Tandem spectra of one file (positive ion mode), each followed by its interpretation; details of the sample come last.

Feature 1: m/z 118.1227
s (50-100%): 44.0501 [C2H6N+ loss of C4H10O] 72.0812 [C4H10N+ loss of C2H6O] 100.1117 [C6H14N+ loss of H2O]. m (10-50%): 45.0340 [C2H5O+ loss of C4H11N] 58.0647 [C3H8N+ loss of C3H8O] 59.0737 74.0966 [C4H12N+ loss of C2H4O] 118.1222 [C6H16NO+ precursor]. w (0-10%): 42.0337 46.0644 [C2H8N+ loss of C4H8O] 59.9301 67.9347 70.0634 71.9289 72.9365 73.9381 83.9320 89.9382 90.0931.
Interpretation: Putatively N,N-Diethylethanolamine (C6H15NO, [M+H]+): CCN(CC)CCO. Belongs to Organic nitrogen compounds / Organonitrogen compounds. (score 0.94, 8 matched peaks).

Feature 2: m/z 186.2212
s (50-100%): 57.0698 [C4H9+ (*CCCC)] 130.1582 [C8H20N+ (*N(CCCC)CCCC)] 186.2211 [C12H28N+ precursor]. m (10-50%): 41.0389 74.0968 [C4H12N+]. w (0-10%): 44.0500 72.0804 [C4H10N+] 101.9627 128.1439 [C8H18N+ (*N(CCCC)CCCC)] 140.1408.
Interpretation: [M+H]+, C12H27N, CCCCN(CCCC)CCCC, Tributylamine [level 2] Stereochemistry is not determined. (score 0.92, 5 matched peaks).

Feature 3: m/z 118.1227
s (50-100%): 44.0501 [C2H6N+ loss of C4H10O] 72.0810 [C4H10N+ loss of C2H6O] 100.1121 [C6H14N+ loss of H2O]. m (10-50%): 45.0341 [C2H5O+ loss of C4H11N] 58.0652 [C3H8N+ loss of C3H8O] 59.0731 74.0964 [C4H12N+ loss of C2H4O] 118.1224 [C6H16NO+ precursor]. w (0-10%): 42.0343 45.0610 46.0651 [C2H8N+ loss of C4H8O] 51.9403 67.9346 68.9352 70.0646 [C4H8N+ loss of C2H8O] 71.9294 72.9360 76.9320 85.9348 88.0748 88.9312 90.0911 91.0531.
Interpretation: Neutral formula C6H15NO ([M+H]+); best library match N,N-Diethylethanolamine, SMILES C(C)N(CC)CCO. Stereochemistry is not determined. Belongs to Organic nitrogen compounds > Organonitrogen compounds. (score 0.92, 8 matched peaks).

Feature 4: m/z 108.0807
s (50-100%): 108.0803 [C7H10N+ precursor]. m (10-50%): 65.0388 [C5H5+ loss of C2H5N] 67.0541 [C5H7+ loss of C2H3N]. w (0-10%): 41.0381 [C3H5+ loss of C4H5N] 42.0335 [C2H4N+ loss of C5H6] 54.0323 66.0330 67.0408 80.0487 [C5H6N+ loss of C2H4] 91.0530 92.0496 [C6H6N+ loss of CH4] 93.0570.
Interpretation: Tentative: 2,6-Dimethylpyridine (C7H9N, [M+H]+), Cc1cccc(C)n1, or a close isomer. Belongs to Organoheterocyclic compounds / Pyridines and derivatives. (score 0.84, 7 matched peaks).

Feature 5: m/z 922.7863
s (50-100%): 601.5168 [C39H69O4+] 922.7831 [C59H104NO6+ precursor]. m (10-50%): 287.2363 [C20H31O+] 575.5018 [C37H67O4+] 623.5015 [C41H67O4+] 625.5176 [C41H69O4+] 649.5159 [C43H69O4+] 905.7563 [C59H101O6+ loss of NH3]. w (0-10%): 67.0539 [C5H7+] 81.0686 119.0846 [C9H11+] 135.1166 [C10H15+] 137.1335 151.1478 [C11H19+] 203.1780 [C15H23+] 245.2252 [C18H29+] 269.2282 295.2416 [C22H31+] 313.2563 337.2739 [C21H37O3+] 339.2886 [C21H39O3+] 576.5005 599.5007 602.5209 624.5002 626.5167 650.5171 906.7607.
Interpretation: triacylglycerol; TG 56:7; C59H100O6; [M+NH4]+. Sum composition; the individual chains are not resolved.

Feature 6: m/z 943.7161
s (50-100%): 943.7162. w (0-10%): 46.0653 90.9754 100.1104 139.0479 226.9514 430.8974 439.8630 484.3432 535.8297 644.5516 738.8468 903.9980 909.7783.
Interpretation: No annotation.

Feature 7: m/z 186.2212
s (50-100%): 130.1591 [C8H20N+ loss of C4H8] 186.2215 [C12H28N+ precursor]. m (10-50%): 41.0389 [C3H5+] 57.0700 [C4H9+] 74.0968 [C4H12N+]. w (0-10%): 44.0497 56.0485 57.0397 109.9594 128.1404 171.0820.
Interpretation: Composition C12H28N+; not identified further. Likely class: Organonitrogen compounds. Confidence 1.00.

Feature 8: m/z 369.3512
s (50-100%): 95.0852 [C7H11+] 147.1166 [C11H15+] 161.1316 [C12H17+] 369.3503 [C27H45+ precursor]. m (10-50%): 57.0701 [C4H9+] 71.0862 [C5H11+] 81.0700 [C6H9+] 83.0851 [C6H11+] 105.0706 [C8H9+] 109.1010 [C8H13+] 111.1166 [C8H15+] 121.1002 [C9H13+] 123.1171 [C9H15+] 133.1007 [C10H13+] 135.1168 [C10H15+] 149.1317 [C11H17+] 163.1474 [C12H19+] 175.1474 [C13H19+] 177.1641 [C13H21+] 189.1634 [C14H21+] 203.1777 205.1947 [C15H25+] 215.1780 [C16H23+] 233.2282 243.2083 259.2417 [C19H31+] 271.2409 [C20H31+ loss of C7H14] 287.2749.
Interpretation: Composition C27H45+; not identified further. Likely class: Steroids and steroid derivatives. Confidence 1.00.

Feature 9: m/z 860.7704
s (50-100%): 561.4859 [C36H65O4+] 563.5026 [C36H67O4+] 575.5016 [C37H67O4+] 601.5153 [C39H69O4+] 860.7694 [C54H102NO6+ precursor]. m (10-50%): 263.2353 [C18H31O+] 564.5115 587.4999 [C38H67O4+] 589.5155 [C38H69O4+] 602.5183. w (0-10%): 57.0710 90.9772 93.0678 123.1161 [C9H15+] 155.1424 217.1955 [C16H25+] 226.9509 247.2407 461.3541 549.4904 562.4882 563.3713 576.5043 577.5151 [C37H69O4+] 590.5197 603.5290 604.5352 843.7359.
Interpretation: triacylglycerol; TG 51:3; C54H98O6; [M+NH4]+. Only the total of carbons and double bonds is known.

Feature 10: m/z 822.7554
s (50-100%): 523.4714 [C33H63O4+] 549.4860 [C35H65O4+] 577.5177 [C37H69O4+]. m (10-50%): 524.4730 550.4887 551.5008 [C35H67O4+] 822.7529 [C51H100NO6+ precursor]. w (0-10%): 57.0700 69.0690 71.0858 95.0853 239.2372 265.2503 552.5047 578.5210.
Interpretation: Lipid: TG 48:1 (C51H96O6, [M+NH4]+). Only the total of carbons and double bonds is known.

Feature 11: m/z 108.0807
s (50-100%): 108.0805 [C7H10N+ precursor]. m (10-50%): 65.0385 [C5H5+ loss of C2H5N] 67.0537 [C5H7+ loss of C2H3N] 80.0487 [C5H6N+ loss of C2H4] 92.0498 [C6H6N+ loss of CH4]. w (0-10%): 41.0388 [C3H5+ loss of C4H5N] 42.0333 [C2H4N+ loss of C5H6] 46.0381 53.0392 65.0693 72.0804 73.9453 78.0330 81.0564 93.0548 99.0767.
Interpretation: Formula C7H9N, ion [M+H]+. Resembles 2,6-Dimethylpyridine (c1cc(C)nc(C)c1) but not peak for peak; possibly an isomer. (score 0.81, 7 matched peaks).

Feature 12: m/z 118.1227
s (50-100%): 44.0499 [C2H6N+ loss of C4H10O] 72.0813 [C4H10N+ loss of C2H6O] 100.1123 [C6H14N+ loss of H2O]. m (10-50%): 45.0343 [C2H5O+ loss of C4H11N] 46.0660 58.0654 [C3H8N+ loss of C3H8O] 59.0734 74.0965 [C4H12N+ loss of C2H4O] 118.1220 [C6H16NO+ precursor]. w (0-10%): 43.0176 56.0491 [C3H6N+ loss of C3H10O] 61.9289 67.9344 70.0651 [C4H8N+ loss of C2H8O] 71.9291 72.9371 85.9439 88.0758 88.9316 90.0900.
Interpretation: Level 2: N,N-Diethylethanolamine | C6H15NO | [M+H]+ | CCN(CC)CCO A positional isomer or stereoisomer could give the same spectrum. Compound class: Organonitrogen compounds. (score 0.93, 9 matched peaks).

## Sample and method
Sample origin: Homo sapiens
Instrument: 6545 Q-TOF LC/MS
Study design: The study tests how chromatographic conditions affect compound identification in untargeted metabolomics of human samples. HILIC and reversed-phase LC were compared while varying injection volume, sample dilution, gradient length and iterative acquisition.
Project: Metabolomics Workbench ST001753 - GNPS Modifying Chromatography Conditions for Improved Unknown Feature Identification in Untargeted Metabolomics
Tags: GNPS
Accession: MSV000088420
